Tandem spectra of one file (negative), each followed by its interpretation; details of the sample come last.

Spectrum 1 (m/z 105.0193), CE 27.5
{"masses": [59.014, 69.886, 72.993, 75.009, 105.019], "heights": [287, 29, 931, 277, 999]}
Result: Ion formula C3H5O4-; adduct and structure open.
Peak assignments: 105.019: C3H5O4- (precursor); 75.009: C2H3O3- (CH2O lost); 72.993: C2HO3- (CH4O lost); 59.014: C2H3O2- (CH2O2 lost)

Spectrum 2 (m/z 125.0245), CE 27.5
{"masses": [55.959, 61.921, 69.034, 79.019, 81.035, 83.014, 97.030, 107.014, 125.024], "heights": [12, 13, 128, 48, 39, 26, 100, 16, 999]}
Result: Neutral formula C6H6O3 ([M-H]-); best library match Pyrogallol, SMILES Oc1cccc(O)c1O. The isomer 1,2,4-benzenetriol (Oc1ccc(O)c(O)c1) fits about as well. Belongs to Benzenoids / Phenols. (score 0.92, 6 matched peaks).
Peak assignments: 125.024: C6H5O3- (precursor); 97.030: C5H5O2- (CO lost); 81.035: C5H5O- (CO2 lost); 79.019: C5H3O- (CH2O2 lost); 69.034: C4H5O- (C2O2 lost)

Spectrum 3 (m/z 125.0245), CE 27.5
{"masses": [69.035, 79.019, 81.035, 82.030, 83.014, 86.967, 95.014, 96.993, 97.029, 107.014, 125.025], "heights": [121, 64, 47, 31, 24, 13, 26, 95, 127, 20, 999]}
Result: Ion formula C6H5O3-; adduct and structure open. Likely class: Phenols.
Peak assignments: 125.025: C6H5O3- (precursor); 97.029: C5H5O2- (CO lost); 96.993: C4HO3- (C2H4 lost); 95.014: C5H3O2- (CH2O lost); 83.014: C4H3O2- (C2H2O lost); 81.035: C5H5O- (CO2 lost); 79.019: C5H3O- (CH2O2 lost); 69.035: C4H5O- (C2O2 lost)

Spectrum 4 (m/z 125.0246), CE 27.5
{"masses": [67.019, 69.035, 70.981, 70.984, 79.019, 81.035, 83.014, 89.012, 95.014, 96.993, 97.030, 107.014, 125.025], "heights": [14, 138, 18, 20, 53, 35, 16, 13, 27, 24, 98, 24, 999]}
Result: Ion formula C6H5O3-; adduct and structure open. Likely class: Phenols.
Peak assignments: 125.025: C6H5O3- (precursor); 97.030: C5H5O2- (CO lost); 96.993: C4HO3- (C2H4 lost); 95.014: C5H3O2- (CH2O lost); 83.014: C4H3O2- (C2H2O lost); 81.035: C5H5O- (CO2 lost); 79.019: C5H3O- (CH2O2 lost); 69.035: C4H5O- (C2O2 lost); 67.019: C4H3O- (C2H2O2 lost)

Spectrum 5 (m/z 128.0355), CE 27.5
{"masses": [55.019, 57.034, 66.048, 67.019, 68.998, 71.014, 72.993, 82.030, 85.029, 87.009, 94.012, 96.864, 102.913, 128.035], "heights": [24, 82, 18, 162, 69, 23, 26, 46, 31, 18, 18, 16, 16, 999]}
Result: Ion formula C5H6NO3-; adduct and structure open.
Peak assignments: 128.035: C5H6NO3- (precursor); 87.009: C3H3O3- (C2H3N lost); 85.029: C4H5O2- (HNCO lost); 82.030: C4H4NO- (CH2O2 lost); 72.993: C2HO3- (C3H5N lost); 71.014: C3H3O2- (C2H3NO lost); 68.998: C3HO2- (C2H5NO lost); 67.019: C4H3O- (CH3NO2 lost); 57.034: C3H5O- (C2HNO2 lost); 55.019: C3H3O- (C2H3NO2 lost)

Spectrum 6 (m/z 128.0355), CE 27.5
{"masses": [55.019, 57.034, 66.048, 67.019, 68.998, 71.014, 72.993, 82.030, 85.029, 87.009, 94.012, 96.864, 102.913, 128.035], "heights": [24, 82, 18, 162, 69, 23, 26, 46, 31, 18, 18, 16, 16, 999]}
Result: Ion formula C5H6NO3-; adduct and structure open.
Peak assignments: 128.035: C5H6NO3- (precursor); 87.009: C3H3O3- (C2H3N lost); 85.029: C4H5O2- (HNCO lost); 82.030: C4H4NO- (CH2O2 lost); 72.993: C2HO3- (C3H5N lost); 71.014: C3H3O2- (C2H3NO lost); 68.998: C3HO2- (C2H5NO lost); 67.019: C4H3O- (CH3NO2 lost); 57.034: C3H5O- (C2HNO2 lost); 55.019: C3H3O- (C2H3NO2 lost)

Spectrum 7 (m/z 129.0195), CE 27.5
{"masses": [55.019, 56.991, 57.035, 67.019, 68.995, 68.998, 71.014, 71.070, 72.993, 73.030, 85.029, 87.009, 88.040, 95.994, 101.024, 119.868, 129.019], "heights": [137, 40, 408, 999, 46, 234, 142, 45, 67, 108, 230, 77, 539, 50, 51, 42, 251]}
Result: Ion formula C5H5O4-; adduct and structure open.
Peak assignments: 129.019: C5H5O4- (precursor); 101.024: C4H5O3- (CO lost); 87.009: C3H3O3- (C2H2O lost); 85.029: C4H5O2- (CO2 lost); 73.030: C3H5O2- (C2O2 lost); 72.993: C2HO3- (C3H4O lost); 71.014: C3H3O2- (C2H2O2 lost); 68.998: C3HO2- (C2H4O2 lost); 67.019: C4H3O- (CH2O3 lost); 57.035: C3H5O- (C2O3 lost); 55.019: C3H3O- (C2H2O3 lost)

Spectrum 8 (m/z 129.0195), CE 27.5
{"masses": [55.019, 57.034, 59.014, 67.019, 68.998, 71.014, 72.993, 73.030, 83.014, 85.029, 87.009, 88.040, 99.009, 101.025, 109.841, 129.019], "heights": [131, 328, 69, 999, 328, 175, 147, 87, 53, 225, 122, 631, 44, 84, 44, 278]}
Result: Ion formula C5H5O4-; adduct and structure open.
Peak assignments: 129.019: C5H5O4- (precursor); 101.025: C4H5O3- (CO lost); 99.009: C4H3O3- (CH2O lost); 87.009: C3H3O3- (C2H2O lost); 85.029: C4H5O2- (CO2 lost); 83.014: C4H3O2- (CH2O2 lost); 73.030: C3H5O2- (C2O2 lost); 72.993: C2HO3- (C3H4O lost); 71.014: C3H3O2- (C2H2O2 lost); 68.998: C3HO2- (C2H4O2 lost); 67.019: C4H3O- (CH2O3 lost); 59.014: C2H3O2- (C3H2O2 lost); 57.034: C3H5O- (C2O3 lost); 55.019: C3H3O- (C2H2O3 lost)

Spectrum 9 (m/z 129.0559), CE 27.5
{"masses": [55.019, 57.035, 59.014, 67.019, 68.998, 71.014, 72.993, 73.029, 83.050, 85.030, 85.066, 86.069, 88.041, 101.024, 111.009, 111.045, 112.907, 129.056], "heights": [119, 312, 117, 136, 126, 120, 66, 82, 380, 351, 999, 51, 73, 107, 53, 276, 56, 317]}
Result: Ion formula C6H9O3-; adduct and structure open.
Peak assignments: 129.056: C6H9O3- (precursor); 111.045: C6H7O2- (H2O lost); 101.024: C4H5O3- (C2H4 lost); 85.066: C5H9O- (CO2 lost); 85.030: C4H5O2- (C2H4O lost); 83.050: C5H7O- (CH2O2 lost); 73.029: C3H5O2- (C3H4O lost); 72.993: C2HO3- (C4H8 lost); 71.014: C3H3O2- (C3H6O lost); 68.998: C3HO2- (C3H8O lost); 67.019: C4H3O- (C2H6O2 lost); 59.014: C2H3O2- (C4H6O lost); 57.035: C3H5O- (C3H4O2 lost); 55.019: C3H3O- (C3H6O2 lost)

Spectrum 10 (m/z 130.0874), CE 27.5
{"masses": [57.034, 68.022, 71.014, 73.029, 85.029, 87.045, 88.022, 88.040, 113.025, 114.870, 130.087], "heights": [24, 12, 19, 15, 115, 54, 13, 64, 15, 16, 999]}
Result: Likely formula C6H13NO2 ([M-H]-, ion C6H12NO2-). Likely class: Carboxylic acids and derivatives.
Ranked candidates for C6H13NO2 [M-H]-: 2-(propan-2-ylamino)propanoic acid, CC(C)NC(C)C(=O)O (0.28); 2-(propylamino)propanoic acid, CCCNC(C)C(=O)O (0.07); not listed (0.65)
Peak assignments: 130.087: C6H12NO2- (precursor); 88.040: C3H6NO2- (C3H6 lost); 87.045: C4H7O2- (C2H5N lost); 85.029: C4H5O2- (C2H7N lost); 73.029: C3H5O2- (C3H7N lost); 71.014: C3H3O2- (C3H9N lost); 57.034: C3H5O- (C3H7NO lost)

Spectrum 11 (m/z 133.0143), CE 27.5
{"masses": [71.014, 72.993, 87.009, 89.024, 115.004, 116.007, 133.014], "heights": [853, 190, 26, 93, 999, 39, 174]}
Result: Ion formula C4H5O5-; adduct and structure open. Likely class: Hydroxy acids and derivatives.
Peak assignments: 133.014: C4H5O5- (precursor); 115.004: C4H3O4- (H2O lost); 89.024: C3H5O3- (CO2 lost); 72.993: C2HO3- (C2H4O2 lost); 71.014: C3H3O2- (CH2O3 lost)

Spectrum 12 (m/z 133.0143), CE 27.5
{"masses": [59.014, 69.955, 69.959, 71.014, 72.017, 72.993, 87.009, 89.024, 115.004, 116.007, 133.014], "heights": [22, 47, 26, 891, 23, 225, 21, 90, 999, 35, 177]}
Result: Ion formula C4H5O5-; adduct and structure open. Likely class: Hydroxy acids and derivatives.
Peak assignments: 133.014: C4H5O5- (precursor); 115.004: C4H3O4- (H2O lost); 89.024: C3H5O3- (CO2 lost); 72.993: C2HO3- (C2H4O2 lost); 71.014: C3H3O2- (CH2O3 lost)

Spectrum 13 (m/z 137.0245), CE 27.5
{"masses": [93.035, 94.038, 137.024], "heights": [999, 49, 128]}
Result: Ion formula C7H5O3-; adduct and structure open.
Peak assignments: 137.024: C7H5O3- (precursor); 93.035: C6H5O- (CO2 lost)

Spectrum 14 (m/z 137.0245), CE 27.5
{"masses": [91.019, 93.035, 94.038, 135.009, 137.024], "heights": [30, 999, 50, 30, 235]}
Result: Ion formula C7H5O3-; adduct and structure open.
Peak assignments: 137.024: C7H5O3- (precursor); 93.035: C6H5O- (CO2 lost)

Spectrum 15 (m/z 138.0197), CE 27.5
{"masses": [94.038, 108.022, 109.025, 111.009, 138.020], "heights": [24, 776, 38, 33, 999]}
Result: Formula C6H5NO3 ([M-H]-), rings plus double bonds: 5. No structure assigned.
Peak assignments: 138.020: C6H4NO3- (precursor); 111.009: C5H3O3- (HCN lost)

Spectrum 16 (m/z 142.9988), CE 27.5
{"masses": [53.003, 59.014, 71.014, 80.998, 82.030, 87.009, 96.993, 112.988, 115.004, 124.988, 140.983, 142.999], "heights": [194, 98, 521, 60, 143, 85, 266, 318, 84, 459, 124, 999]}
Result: Ion formula C5H3O5-; adduct and structure open.
Peak assignments: 142.999: C5H3O5- (precursor); 115.004: C4H3O4- (CO lost); 112.988: C4HO4- (CH2O lost); 96.993: C4HO3- (CH2O2 lost); 87.009: C3H3O3- (C2O2 lost); 80.998: C4HO2- (CH2O3 lost); 71.014: C3H3O2- (C2O3 lost); 59.014: C2H3O2- (C3O3 lost); 53.003: C3HO- (C2H2O4 lost)

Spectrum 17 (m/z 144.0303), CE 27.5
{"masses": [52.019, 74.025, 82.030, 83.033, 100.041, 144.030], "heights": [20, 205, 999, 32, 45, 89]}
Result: Likely formula C5H7NO4 ([M-H]-, ion C5H6NO4-).
Peak assignments: 144.030: C5H6NO4- (precursor); 100.041: C4H6NO2- (CO2 lost); 82.030: C4H4NO- (CH2O3 lost); 74.025: C2H4NO2- (C3H2O2 lost)

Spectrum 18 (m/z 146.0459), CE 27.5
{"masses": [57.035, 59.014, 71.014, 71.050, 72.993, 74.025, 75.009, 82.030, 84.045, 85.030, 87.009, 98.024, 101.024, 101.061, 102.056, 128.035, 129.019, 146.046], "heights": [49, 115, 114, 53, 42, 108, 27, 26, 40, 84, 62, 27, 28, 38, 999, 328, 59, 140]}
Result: Tentative: glutamic acid (C5H9NO4, [M-H]-), NC(CCC(=O)O)C(=O)O, or a close isomer. Belongs to Organic acids and derivatives / Carboxylic acids and derivatives. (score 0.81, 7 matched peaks).
Peak assignments: 146.046: C5H8NO4- (precursor); 128.035: C5H6NO3- (H2O lost); 102.056: C4H8NO2- (CO2 lost); 82.030: C4H4NO- (CH2O2 + H2O lost); 74.025: C2H4NO2- (C3H4O2 lost); 71.014: C3H3O2- (C2H5NO2 lost); 59.014: C2H3O2- (C3H5NO2 lost); 57.035: C3H5O- (C2H3NO3 lost)

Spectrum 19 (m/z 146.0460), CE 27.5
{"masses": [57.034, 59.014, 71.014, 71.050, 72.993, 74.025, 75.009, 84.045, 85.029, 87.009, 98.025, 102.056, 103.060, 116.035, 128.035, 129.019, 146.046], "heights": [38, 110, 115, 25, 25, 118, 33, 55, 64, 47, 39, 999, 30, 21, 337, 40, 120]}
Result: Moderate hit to glutamic acid, NC(CCC(=O)O)C(=O)O; C5H9NO4 as [M-H]-. The formula is firmer than the structure. Class: Organic acids and derivatives / Carboxylic acids and derivatives. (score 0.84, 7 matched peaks).
Peak assignments: 146.046: C5H8NO4- (precursor); 128.035: C5H6NO3- (H2O lost); 102.056: C4H8NO2- (CO2 lost); 74.025: C2H4NO2- (C3H4O2 lost); 71.014: C3H3O2- (C2H5NO2 lost); 59.014: C2H3O2- (C3H5NO2 lost); 57.034: C3H5O- (C2H3NO3 lost)

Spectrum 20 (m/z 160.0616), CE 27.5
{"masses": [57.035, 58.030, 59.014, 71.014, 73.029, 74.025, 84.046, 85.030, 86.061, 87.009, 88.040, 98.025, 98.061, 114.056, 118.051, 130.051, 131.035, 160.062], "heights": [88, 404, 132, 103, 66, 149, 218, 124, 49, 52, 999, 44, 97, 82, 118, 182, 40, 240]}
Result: Ion formula C6H10NO4-; adduct and structure open. Likely class: Carboxylic acids and derivatives.
Peak assignments: 160.062: C6H10NO4- (precursor); 131.035: C5H7O4- (CH3N lost); 130.051: C5H8NO3- (CH2O lost); 118.051: C4H8NO3- (C2H2O lost); 114.056: C5H8NO2- (CH2O2 lost); 98.061: C5H8NO- (CH2O3 lost); 98.025: C4H4NO2- (C2H6O2 lost); 88.040: C3H6NO2- (C3H4O2 lost); 87.009: C3H3O3- (C3H7NO lost); 86.061: C4H8NO- (C2H2O3 lost); 85.030: C4H5O2- (C2H5NO2 lost); 84.046: C4H6NO- (C2H4O3 lost); 74.025: C2H4NO2- (C4H6O2 lost); 73.029: C3H5O2- (C3H5NO2 lost); 71.014: C3H3O2- (C3H7NO2 lost); 59.014: C2H3O2-; 58.030: C2H4NO-; 57.035: C3H5O-

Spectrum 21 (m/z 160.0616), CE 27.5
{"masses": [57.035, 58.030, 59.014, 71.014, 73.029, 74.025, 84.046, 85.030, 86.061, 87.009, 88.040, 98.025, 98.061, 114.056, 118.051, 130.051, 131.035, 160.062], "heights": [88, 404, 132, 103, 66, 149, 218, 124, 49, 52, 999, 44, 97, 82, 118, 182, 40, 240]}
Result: Ion formula C6H10NO4-; adduct and structure open. Likely class: Carboxylic acids and derivatives.
Peak assignments: 160.062: C6H10NO4- (precursor); 131.035: C5H7O4- (CH3N lost); 130.051: C5H8NO3- (CH2O lost); 118.051: C4H8NO3- (C2H2O lost); 114.056: C5H8NO2- (CH2O2 lost); 98.061: C5H8NO- (CH2O3 lost); 98.025: C4H4NO2- (C2H6O2 lost); 88.040: C3H6NO2- (C3H4O2 lost); 87.009: C3H3O3- (C3H7NO lost); 86.061: C4H8NO- (C2H2O3 lost); 85.030: C4H5O2- (C2H5NO2 lost); 84.046: C4H6NO- (C2H4O3 lost); 74.025: C2H4NO2- (C4H6O2 lost); 73.029: C3H5O2- (C3H5NO2 lost); 71.014: C3H3O2- (C3H7NO2 lost); 59.014: C2H3O2-; 58.030: C2H4NO-; 57.035: C3H5O-

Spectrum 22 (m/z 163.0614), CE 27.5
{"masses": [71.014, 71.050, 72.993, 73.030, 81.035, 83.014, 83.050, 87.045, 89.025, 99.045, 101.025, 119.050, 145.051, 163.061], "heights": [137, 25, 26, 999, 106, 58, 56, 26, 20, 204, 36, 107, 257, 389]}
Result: Ion formula C6H11O5-; adduct and structure open.
Peak assignments: 163.061: C6H11O5- (precursor); 145.051: C6H9O4- (H2O lost); 99.045: C5H7O2- (CH2O2 + H2O lost); 83.050: C5H7O- (CH4O4 lost); 83.014: C4H3O2- (C2H8O3 lost); 81.035: C5H5O- (CH6O4 lost); 73.030: C3H5O2- (C3H6O3 lost); 71.014: C3H3O2- (C3H8O3 lost)

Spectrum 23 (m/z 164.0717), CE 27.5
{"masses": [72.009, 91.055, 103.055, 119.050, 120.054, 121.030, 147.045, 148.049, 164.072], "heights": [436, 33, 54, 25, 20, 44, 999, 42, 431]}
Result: [M-H]- of Phenylalanine (C9H11NO2); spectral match. C(=O)(O)C(N)Cc1ccccc1. (Carboxylic acids and derivatives). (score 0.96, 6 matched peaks).
Peak assignments: 164.072: C9H10NO2- (precursor); 147.045: C9H7O2- (NH3 lost); 121.030: C7H5O2- (C2H5N lost); 119.050: C8H7O- (CH3NO lost); 103.055: C8H7- (CH3NO2 lost); 91.055: C7H7- (C2H3NO2 lost); 72.009: C2H2NO2- (C7H8 lost)

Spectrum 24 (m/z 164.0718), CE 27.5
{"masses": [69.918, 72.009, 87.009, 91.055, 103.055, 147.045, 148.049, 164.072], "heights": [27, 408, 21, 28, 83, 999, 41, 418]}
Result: Best structure, with high confidence: Phenylalanine, NC(Cc1ccccc1)C(=O)O (C9H11NO2, [M-H]-). Likely class: Carboxylic acids and derivatives.
Ranked candidates for C9H11NO2 [M-H]-: Phenylalanine, NC(Cc1ccccc1)C(=O)O (0.97); not listed (0.03)
Peak assignments: 164.072: C9H10NO2- (precursor); 147.045: C9H7O2- (NH3 lost); 103.055: C8H7- (CH3NO2 lost); 72.009: C2H2NO2- (C7H8 lost)

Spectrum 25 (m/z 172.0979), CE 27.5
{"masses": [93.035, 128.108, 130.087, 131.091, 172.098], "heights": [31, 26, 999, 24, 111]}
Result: Ion formula C8H14NO3-; adduct and structure open. Likely class: Carboxylic acids and derivatives.
Peak assignments: 172.098: C8H14NO3- (precursor); 130.087: C6H12NO2- (C2H2O lost)

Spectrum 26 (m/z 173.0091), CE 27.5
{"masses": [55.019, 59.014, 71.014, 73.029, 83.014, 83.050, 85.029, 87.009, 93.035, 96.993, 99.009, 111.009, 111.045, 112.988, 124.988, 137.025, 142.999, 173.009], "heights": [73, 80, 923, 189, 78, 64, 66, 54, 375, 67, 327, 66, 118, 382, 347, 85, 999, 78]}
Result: Neutral formula C6H6O6 ([M-H]-); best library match Dehydroascorbic acid, SMILES O=C1OC(C(O)CO)C(=O)C1=O. Class: Organoheterocyclic compounds > Lactones.
Peak assignments: 173.009: C6H5O6- (precursor); 142.999: C5H3O5- (CH2O lost); 112.988: C4HO4- (C2H4O2 lost); 111.009: C5H3O3- (CH2O3 lost); 99.009: C4H3O3- (C2H2O3 lost); 96.993: C4HO3- (C2H4O3 lost); 87.009: C3H3O3- (C3H2O3 lost); 85.029: C4H5O2- (C2O4 lost); 83.014: C4H3O2- (C2H2O4 lost); 73.029: C3H5O2- (C3O4 lost); 71.014: C3H3O2-; 59.014: C2H3O2- acetate or sugar cross-ring ion; 55.019: C3H3O-

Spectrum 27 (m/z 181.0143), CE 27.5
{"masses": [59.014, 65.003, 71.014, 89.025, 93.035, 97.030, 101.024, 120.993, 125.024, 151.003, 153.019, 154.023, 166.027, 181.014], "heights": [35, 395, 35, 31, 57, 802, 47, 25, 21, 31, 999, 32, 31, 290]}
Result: Likely formula C8H6O5 ([M-H]-, ion C8H5O5-).
Ranked candidates for C8H6O5 [M-H]-: methyl 5-hydroxy-3,4-dioxocyclohexa-1,5-diene-1-carboxylate, COC(=O)C1=CC(=O)C(=O)C(O)=C1 (0.17); COC(=O)C1=CC(=O)C(O)=CC1=O (in silico) (0.04); 3-(hydroxymethylidene)-6-methoxycyclohex-5-ene-1,2,4-trione, COC1=CC(=O)C(=CO)C(=O)C1=O (0.04); not listed (0.75)
Peak assignments: 181.014: C8H5O5- (precursor); 153.019: C7H5O4- (CO lost); 97.030: C5H5O2- (C3O3 lost); 93.035: C6H5O- (C2O4 lost); 65.003: C4HO-

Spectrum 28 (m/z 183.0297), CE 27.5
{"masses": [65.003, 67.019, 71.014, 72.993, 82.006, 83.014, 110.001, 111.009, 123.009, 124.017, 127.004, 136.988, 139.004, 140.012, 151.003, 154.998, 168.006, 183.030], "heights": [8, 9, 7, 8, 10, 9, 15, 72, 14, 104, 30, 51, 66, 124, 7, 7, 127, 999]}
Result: Level 2: Methylgallate | C8H8O5 | [M-H]- | COC(=O)c1cc(O)c(O)c(O)c1. Class: Benzenoids > Benzene and substituted derivatives. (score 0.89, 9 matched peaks).
Peak assignments: 183.030: C8H7O5- (precursor); 168.006: C7H4O5-•; 140.012: C6H4O4-•; 127.004: C5H3O4- (C3H4O lost); 124.017: C6H4O3-•; 111.009: C5H3O3- (C3H4O2 lost)

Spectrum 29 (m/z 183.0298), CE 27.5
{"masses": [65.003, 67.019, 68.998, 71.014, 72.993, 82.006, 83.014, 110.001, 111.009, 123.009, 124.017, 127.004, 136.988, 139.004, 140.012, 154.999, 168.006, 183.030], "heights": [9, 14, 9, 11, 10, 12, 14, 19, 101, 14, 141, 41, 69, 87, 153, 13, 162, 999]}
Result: [M-H]- of Methylgallate (C8H8O5); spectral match. COC(=O)c1cc(O)c(O)c(O)c1. Compound class: Benzene and substituted derivatives. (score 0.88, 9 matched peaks).
Peak assignments: 183.030: C8H7O5- (precursor); 168.006: C7H4O5-•; 140.012: C6H4O4-•; 127.004: C5H3O4- (C3H4O lost); 124.017: C6H4O3-•; 111.009: C5H3O3- (C3H4O2 lost)

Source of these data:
Study organism: Toxicodendron succedaneum
Mass spectrometer: Q Exactive
Project: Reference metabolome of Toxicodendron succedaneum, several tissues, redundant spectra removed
